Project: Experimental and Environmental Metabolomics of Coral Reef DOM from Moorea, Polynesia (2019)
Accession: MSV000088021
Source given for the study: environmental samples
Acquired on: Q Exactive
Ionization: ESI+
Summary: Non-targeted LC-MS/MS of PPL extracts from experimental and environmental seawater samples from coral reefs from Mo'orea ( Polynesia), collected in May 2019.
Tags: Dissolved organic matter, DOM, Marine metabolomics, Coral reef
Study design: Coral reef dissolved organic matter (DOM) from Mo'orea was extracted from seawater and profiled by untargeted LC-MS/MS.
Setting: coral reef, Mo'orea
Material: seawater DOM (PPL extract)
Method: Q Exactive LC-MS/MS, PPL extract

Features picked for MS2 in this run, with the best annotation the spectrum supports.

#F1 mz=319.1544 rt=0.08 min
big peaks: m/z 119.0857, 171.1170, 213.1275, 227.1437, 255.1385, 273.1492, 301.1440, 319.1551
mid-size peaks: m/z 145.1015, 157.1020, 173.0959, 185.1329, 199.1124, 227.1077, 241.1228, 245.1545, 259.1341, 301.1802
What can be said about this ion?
The ion is C18H23O5+. Confidence 1.00.
Peak formulas, by exact mass: 119.0857 = C9H11+; 145.1015 = C11H13+ (C7H10O5 lost); 157.1020 = C12H13+ (C6H10O5 lost); 171.1170 = C13H15+ (C5H8O5 lost); 173.0959 = C12H13O+ (C6H10O4 lost); 185.1329 = C14H17+ (C4H6O5 lost); 199.1124 = C14H15O+ (C4H8O4 lost); 213.1275 = C15H17O+ (C3H6O4 lost); 227.1077 = C15H15O2+ (C3H8O3 lost); 227.1437 = C16H19O+ (C2H4O4 lost); 241.1228 = C16H17O2+ (C2H6O3 lost); 245.1545 = C16H21O2+ (C2H2O3 lost); 255.1385 = C17H19O2+ (CH2O2 + H2O lost); 259.1341 = C16H19O3+ (C2H4O2 lost); 273.1492 = C17H21O3+ (CH2O2 lost); 301.1440 = C18H21O4+ (H2O lost); 319.1551 = precursor

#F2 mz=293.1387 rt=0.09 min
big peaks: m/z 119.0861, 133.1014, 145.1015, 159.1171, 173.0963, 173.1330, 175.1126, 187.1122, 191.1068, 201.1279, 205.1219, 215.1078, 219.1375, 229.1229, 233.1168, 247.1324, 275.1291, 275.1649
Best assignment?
No annotation.

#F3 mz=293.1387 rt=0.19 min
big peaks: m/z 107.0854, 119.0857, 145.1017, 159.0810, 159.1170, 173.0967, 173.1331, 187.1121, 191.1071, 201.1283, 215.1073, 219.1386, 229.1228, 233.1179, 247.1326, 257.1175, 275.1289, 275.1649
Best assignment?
No confident match or formula.

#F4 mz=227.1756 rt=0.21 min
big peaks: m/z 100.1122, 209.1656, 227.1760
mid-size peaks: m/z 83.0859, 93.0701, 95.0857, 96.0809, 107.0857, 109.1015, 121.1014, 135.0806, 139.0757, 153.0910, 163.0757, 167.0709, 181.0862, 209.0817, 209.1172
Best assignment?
Best ion formula, uncertain: C12H23N2O2+. Confidence 0.83.
Peak formulas, by exact mass: 83.0859 = C6H11+ (C6H12N2O2 lost); 93.0701 = C7H9+ (C5H14N2O2 lost); 95.0857 = C7H11+ (C5H12N2O2 lost); 96.0809 = C6H10N+ (C6H13NO2 lost); 100.1122 = C6H14N+ (C6H9NO2 lost); 107.0857 = C8H11+ (C4H12N2O2 lost); 109.1015 = C8H13+ (C4H10N2O2 lost); 121.1014 = C9H13+ (C3H10N2O2 lost); 135.0806 = C9H11O+ (C3H12N2O lost); 139.0757 = C8H11O2+ (C4H12N2 lost); 153.0910 = C9H13O2+ (C3H10N2 lost); 209.1656 = C12H21N2O+ (H2O lost); 227.1760 = precursor

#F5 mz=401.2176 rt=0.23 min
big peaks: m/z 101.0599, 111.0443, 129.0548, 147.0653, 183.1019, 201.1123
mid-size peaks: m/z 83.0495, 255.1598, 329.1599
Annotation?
The ion is C20H33O8+. Confidence 1.00.
Peak formulas, by exact mass: 83.0495 = C5H7O+; 101.0599 = C5H9O2+; 111.0443 = C6H7O2+; 129.0548 = C6H9O3+; 147.0653 = C6H11O4+; 183.1019 = C10H15O3+; 201.1123 = C10H17O4+; 255.1598 = C14H23O4+ (C6H10O4 lost); 329.1599 = C16H25O7+ (C4H8O lost)

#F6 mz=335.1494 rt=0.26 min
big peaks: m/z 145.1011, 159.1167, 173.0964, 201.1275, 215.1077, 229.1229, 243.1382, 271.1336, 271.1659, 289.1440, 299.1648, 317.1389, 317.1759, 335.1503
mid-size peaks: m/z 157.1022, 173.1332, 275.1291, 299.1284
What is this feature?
Ion C18H23O6+, likely [M+H]+ of C18H22O6; structure open. Confidence 0.74.
Peak formulas, by exact mass: 145.1011 = C11H13+ (C7H10O6 lost); 157.1022 = C12H13+ (C6H10O6 lost); 159.1167 = C12H15+ (C6H8O6 lost); 173.0964 = C12H13O+ (C6H10O5 lost); 173.1332 = C13H17+ (C5H6O6 lost); 201.1275 = C14H17O+ (C4H6O5 lost); 215.1077 = C14H15O2+ (C4H8O4 lost); 229.1229 = C15H17O2+ (C3H6O4 lost); 243.1382 = C16H19O2+ (C2H4O4 lost); 271.1336 = C17H19O3+ (CH2O2 + H2O lost); 275.1291 = C16H19O4+ (C2H4O2 lost); 289.1440 = C17H21O4+ (CH2O2 lost); 299.1284 = C18H19O4+ (2 H2O lost); 317.1389 = C18H21O5+ (H2O lost); 335.1503 = precursor

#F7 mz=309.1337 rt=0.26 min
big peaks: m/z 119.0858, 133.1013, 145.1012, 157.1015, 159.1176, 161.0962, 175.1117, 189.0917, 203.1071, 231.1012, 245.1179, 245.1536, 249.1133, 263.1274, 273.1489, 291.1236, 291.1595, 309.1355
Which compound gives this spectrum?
Ion C16H21O6+, likely [M+H]+ of C16H20O6; structure open. Confidence 0.93.
Peak formulas, by exact mass: 119.0858 = C9H11+ (C7H10O6 lost); 133.1013 = C10H13+ (C6H8O6 lost); 145.1012 = C11H13+ (C5H8O6 lost); 157.1015 = C12H13+ (C4H8O6 lost); 159.1176 = C12H15+ (C4H6O6 lost); 161.0962 = C11H13O+ (C5H8O5 lost); 175.1117 = C12H15O+ (C4H6O5 lost); 189.0917 = C12H13O2+ (C4H8O4 lost); 203.1071 = C13H15O2+ (C3H6O4 lost); 231.1012 = C14H15O3+ (C2H6O3 lost); 245.1179 = C15H17O3+ (CH2O2 + H2O lost); 249.1133 = C14H17O4+ (C2H4O2 lost); 263.1274 = C15H19O4+ (CH2O2 lost); 291.1236 = C16H19O5+ (H2O lost); 309.1355 = precursor

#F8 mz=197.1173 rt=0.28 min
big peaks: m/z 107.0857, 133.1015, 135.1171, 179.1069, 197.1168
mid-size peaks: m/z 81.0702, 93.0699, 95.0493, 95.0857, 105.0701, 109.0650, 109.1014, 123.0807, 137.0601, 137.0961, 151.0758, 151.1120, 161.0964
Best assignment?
[M+H]+ of C11H16O3. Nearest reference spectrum Loliolide, C1(C)(C)CC(O)CC2(C)OC(=O)C=C12; the fit is partial, so an isomer is as likely.
Peak formulas, by exact mass: 81.0702 = C6H9+ (C5H8O3 lost); 93.0699 = C7H9+ (C4H8O3 lost); 95.0493 = C6H7O+ (C5H10O2 lost); 95.0857 = C7H11+ (C4H6O3 lost); 105.0701 = C8H9+ (C3H8O3 lost); 107.0857 = C8H11+ (C3H6O3 lost); 109.0650 = C7H9O+ (C4H8O2 lost); 109.1014 = C8H13+ (C3H4O3 lost); 123.0807 = C8H11O+ (C3H6O2 lost); 133.1015 = C10H13+ (CH2O2 + H2O lost); 135.1171 = C10H15+ (CH2O3 lost); 137.0601 = C8H9O2+ (C3H8O lost); 137.0961 = C9H13O+ (C2H4O2 lost); 151.0758 = C9H11O2+ (C2H6O lost); 151.1120 = C10H15O+ (CH2O2 lost); 161.0964 = C11H13O+ (2 H2O lost); 179.1069 = C11H15O2+ (H2O lost); 197.1168 = precursor

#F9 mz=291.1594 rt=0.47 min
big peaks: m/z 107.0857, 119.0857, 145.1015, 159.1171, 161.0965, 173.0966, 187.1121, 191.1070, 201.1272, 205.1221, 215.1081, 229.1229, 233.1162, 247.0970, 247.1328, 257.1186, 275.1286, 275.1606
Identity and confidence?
The ion is C17H23O4+. Confidence 1.00.
Peak formulas, by exact mass: 107.0857 = C8H11+ (C9H12O4 lost); 119.0857 = C9H11+ (C8H12O4 lost); 145.1015 = C11H13+ (C6H10O4 lost); 159.1171 = C12H15+ (C5H8O4 lost); 161.0965 = C11H13O+ (C6H10O3 lost); 173.0966 = C12H13O+ (C5H10O3 lost); 187.1121 = C13H15O+ (C4H8O3 lost); 191.1070 = C12H15O2+ (C5H8O2 lost); 201.1272 = C14H17O+ (C3H6O3 lost); 205.1221 = C13H17O2+ (C4H6O2 lost); 229.1229 = C15H17O2+ (C2H6O2 lost); 247.0970 = C14H15O4+ (C3H8 lost); 247.1328 = C15H19O3+ (C2H4O lost); 275.1286 = C16H19O4+ (CH4 lost)

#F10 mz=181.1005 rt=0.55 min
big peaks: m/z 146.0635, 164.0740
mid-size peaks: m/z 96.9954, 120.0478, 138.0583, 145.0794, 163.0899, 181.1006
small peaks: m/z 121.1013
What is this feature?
Ion C6H17N2O2S+, likely [M+H]+ of C6H16N2O2S; structure open. Confidence 0.77.
Peak formulas, by exact mass: 120.0478 = C4H10NOS+ (C2H7NO lost); 138.0583 = C4H12NO2S+ (C2H5N lost); 145.0794 = C6H13N2S+ (2 H2O lost); 146.0635 = C6H12NOS+ (H2O + NH3 lost); 163.0899 = C6H15N2OS+ (H2O lost); 164.0740 = C6H14NO2S+ (NH3 lost); 181.1006 = precursor

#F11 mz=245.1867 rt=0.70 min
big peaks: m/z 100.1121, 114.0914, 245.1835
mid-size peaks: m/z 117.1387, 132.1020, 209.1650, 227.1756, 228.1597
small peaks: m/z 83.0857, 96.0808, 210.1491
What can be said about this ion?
Not annotated.

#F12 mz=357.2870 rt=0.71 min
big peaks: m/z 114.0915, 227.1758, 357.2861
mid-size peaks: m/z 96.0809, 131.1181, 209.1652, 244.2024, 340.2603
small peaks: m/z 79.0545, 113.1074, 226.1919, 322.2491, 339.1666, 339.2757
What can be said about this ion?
Ion C18H37N4O3+, likely [M+H]+ of C18H36N4O3; structure open. Confidence 0.98.
Structure candidates for C18H36N4O3 [M+H]+, most likely first: NCCCCCC(=O)NCCCCCC(=O)NCCCCCC(N)=O (in silico), p=21%; something else, p=79%
Peak formulas, by exact mass: 96.0809 = C6H10N+; 113.1074 = C6H13N2+; 114.0915 = C6H12NO+; 131.1181 = C6H15N2O+; 209.1652 = C12H21N2O+ (C6H16N2O2 lost); 226.1919 = C12H24N3O+ (C6H13NO2 lost); 227.1758 = C12H23N2O2+ (C6H14N2O lost); 244.2024 = C12H26N3O2+ (C6H11NO lost); 322.2491 = C18H32N3O2+ (H2O + NH3 lost); 339.2757 = C18H35N4O2+ (H2O lost); 340.2603 = C18H34N3O3+ (NH3 lost); 357.2861 = precursor

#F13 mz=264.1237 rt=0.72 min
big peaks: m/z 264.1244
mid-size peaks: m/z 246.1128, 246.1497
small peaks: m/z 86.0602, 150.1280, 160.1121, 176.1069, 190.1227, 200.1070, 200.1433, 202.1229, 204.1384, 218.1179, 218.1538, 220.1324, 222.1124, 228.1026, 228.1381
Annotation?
The ion is C14H18NO4+. Confidence 1.00.
Peak formulas, by exact mass: 86.0602 = C4H8NO+ (C10H10O3 lost); 150.1280 = C10H16N+ (C4H2O4 lost); 160.1121 = C11H14N+ (C3H4O4 lost); 176.1069 = C11H14NO+ (C3H4O3 lost); 190.1227 = C12H16NO+ (C2H2O3 lost); 200.1070 = C13H14NO+ (CH2O2 + H2O lost); 202.1229 = C13H16NO+ (CH2O3 lost); 218.1179 = C13H16NO2+ (CH2O2 lost); 222.1124 = C12H16NO3+ (C2H2O lost); 228.1026 = C14H14NO2+ (2 H2O lost); 246.1128 = C14H16NO3+ (H2O lost); 264.1244 = precursor

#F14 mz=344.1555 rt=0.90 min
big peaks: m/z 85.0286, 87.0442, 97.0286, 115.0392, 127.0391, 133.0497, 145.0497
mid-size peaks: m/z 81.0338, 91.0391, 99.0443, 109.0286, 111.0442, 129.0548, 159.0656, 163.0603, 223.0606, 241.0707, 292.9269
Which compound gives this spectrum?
Ion C12H26NO10+, likely [M+NH4]+ of C12H22O10; structure open. Confidence 1.00.
Peak formulas, by exact mass: 81.0338 = C5H5O+; 85.0286 = C4H5O2+; 87.0442 = C4H7O2+; 91.0391 = C3H7O3+; 97.0286 = C5H5O2+; 99.0443 = C5H7O2+; 109.0286 = C6H5O2+; 111.0442 = C6H7O2+; 115.0392 = C5H7O3+; 127.0391 = C6H7O3+; 129.0548 = C6H9O3+; 133.0497 = C5H9O4+; 145.0497 = C6H9O4+ (C6H17NO6 lost); 159.0656 = C7H11O4+ (C5H15NO6 lost); 163.0603 = C6H11O5+ (C6H15NO5 lost); 241.0707 = C11H13O6+ (CH13NO4 lost)

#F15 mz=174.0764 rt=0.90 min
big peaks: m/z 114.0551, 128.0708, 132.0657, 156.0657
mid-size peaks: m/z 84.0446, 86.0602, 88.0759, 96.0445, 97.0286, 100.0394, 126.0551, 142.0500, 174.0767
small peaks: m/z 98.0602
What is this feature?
Ion C7H12NO4+, likely [M+H]+ of C7H11NO4; structure open. Confidence 1.00.
Peak formulas, by exact mass: 84.0446 = C4H6NO+ (C3H6O3 lost); 86.0602 = C4H8NO+ (C3H4O3 lost); 88.0759 = C4H10NO+ (C3H2O3 lost); 96.0445 = C5H6NO+ (C2H6O3 lost); 97.0286 = C5H5O2+ (C2H7NO2 lost); 98.0602 = C5H8NO+ (C2H4O3 lost); 100.0394 = C4H6NO2+ (C3H6O2 lost); 114.0551 = C5H8NO2+ (C2H4O2 lost); 126.0551 = C6H8NO2+ (CH4O2 lost); 128.0708 = C6H10NO2+ (CH2O2 lost); 132.0657 = C5H10NO3+ (C2H2O lost); 142.0500 = C6H8NO3+ (CH4O lost); 156.0657 = C7H10NO3+ (H2O lost); 174.0767 = precursor

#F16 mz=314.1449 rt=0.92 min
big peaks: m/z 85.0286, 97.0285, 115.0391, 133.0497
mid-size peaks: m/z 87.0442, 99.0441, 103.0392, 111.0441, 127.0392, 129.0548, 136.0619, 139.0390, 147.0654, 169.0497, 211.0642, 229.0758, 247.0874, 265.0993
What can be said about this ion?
Ion C11H24NO9+, likely [M+NH4]+ of C11H20O9; structure open. Confidence 0.98.
Peak formulas, by exact mass: 85.0286 = C4H5O2+; 87.0442 = C4H7O2+; 97.0285 = C5H5O2+; 99.0441 = C5H7O2+; 103.0392 = C4H7O3+; 111.0441 = C6H7O2+; 115.0391 = C5H7O3+ (C6H17NO6 lost); 127.0392 = C6H7O3+ (C5H17NO6 lost); 129.0548 = C6H9O3+ (C5H15NO6 lost); 133.0497 = C5H9O4+ (C6H15NO5 lost); 139.0390 = C7H7O3+ (C4H17NO6 lost); 147.0654 = C6H11O4+ (C5H13NO5 lost); 169.0497 = C8H9O4+ (C3H15NO5 lost)

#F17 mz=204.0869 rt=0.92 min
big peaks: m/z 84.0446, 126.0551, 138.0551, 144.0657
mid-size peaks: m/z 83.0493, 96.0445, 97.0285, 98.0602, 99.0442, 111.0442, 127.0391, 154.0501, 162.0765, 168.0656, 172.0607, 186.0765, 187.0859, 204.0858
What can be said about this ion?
The ion is C8H14NO5+. May be an in-source fragment. Confidence 1.00.
Peak formulas, by exact mass: 83.0493 = C5H7O+ (C3H7NO4 lost); 84.0446 = C4H6NO+ (C4H8O4 lost); 96.0445 = C5H6NO+ (C3H8O4 lost); 97.0285 = C5H5O2+ (C3H9NO3 lost); 98.0602 = C5H8NO+ (C3H6O4 lost); 99.0442 = C5H7O2+ (C3H7NO3 lost); 111.0442 = C6H7O2+ (C2H7NO3 lost); 126.0551 = C6H8NO2+ (C2H6O3 lost); 127.0391 = C6H7O3+ (C2H7NO2 lost); 138.0551 = C7H8NO2+ (CH6O3 lost); 144.0657 = C6H10NO3+ (C2H4O2 lost); 154.0501 = C7H8NO3+ (CH6O2 lost); 162.0765 = C6H12NO4+ (C2H2O lost); 168.0656 = C8H10NO3+ (2 H2O lost); 172.0607 = C7H10NO4+ (CH4O lost); 186.0765 = C8H12NO4+ (H2O lost); 204.0858 = precursor

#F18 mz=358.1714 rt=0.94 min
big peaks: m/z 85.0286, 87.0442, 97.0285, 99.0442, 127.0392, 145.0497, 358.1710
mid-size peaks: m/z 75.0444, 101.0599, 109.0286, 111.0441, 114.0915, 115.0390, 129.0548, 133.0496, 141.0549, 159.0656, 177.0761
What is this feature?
Ion C13H28NO10+, likely [M+NH4]+ of C13H24O10; structure open. Confidence 0.97.
Peak formulas, by exact mass: 75.0444 = C3H7O2+; 85.0286 = C4H5O2+; 87.0442 = C4H7O2+; 97.0285 = C5H5O2+; 99.0442 = C5H7O2+; 101.0599 = C5H9O2+; 109.0286 = C6H5O2+; 111.0441 = C6H7O2+; 115.0390 = C5H7O3+; 127.0392 = C6H7O3+; 129.0548 = C6H9O3+; 133.0496 = C5H9O4+; 141.0549 = C7H9O3+; 145.0497 = C6H9O4+; 159.0656 = C7H11O4+ (C6H17NO6 lost); 177.0761 = C7H13O5+ (C6H15NO5 lost); 358.1710 = precursor

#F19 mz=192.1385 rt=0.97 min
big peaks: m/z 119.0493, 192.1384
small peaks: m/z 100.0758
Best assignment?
The ion is C12H18NO+. Confidence 1.00.
Peak formulas, by exact mass: 100.0758 = C5H10NO+ (C7H8 lost); 119.0493 = C8H7O+ (C4H11N lost); 192.1384 = precursor

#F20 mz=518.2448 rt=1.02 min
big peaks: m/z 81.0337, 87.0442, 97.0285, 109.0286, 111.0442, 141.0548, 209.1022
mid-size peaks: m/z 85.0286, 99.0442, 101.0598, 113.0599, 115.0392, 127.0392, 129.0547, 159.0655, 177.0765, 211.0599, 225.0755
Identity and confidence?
Ion C20H40NO14+, likely [M+NH4]+ of C20H36O14; structure open. Confidence 0.98.
Peak formulas, by exact mass: 81.0337 = C5H5O+; 85.0286 = C4H5O2+; 87.0442 = C4H7O2+; 97.0285 = C5H5O2+; 99.0442 = C5H7O2+; 101.0598 = C5H9O2+; 109.0286 = C6H5O2+; 111.0442 = C6H7O2+; 113.0599 = C6H9O2+; 115.0392 = C5H7O3+; 127.0392 = C6H7O3+; 129.0547 = C6H9O3+; 141.0548 = C7H9O3+; 159.0655 = C7H11O4+; 177.0765 = C7H13O5+; 209.1022 = C8H17O6+; 211.0599 = C10H11O5+; 225.0755 = C11H13O5+
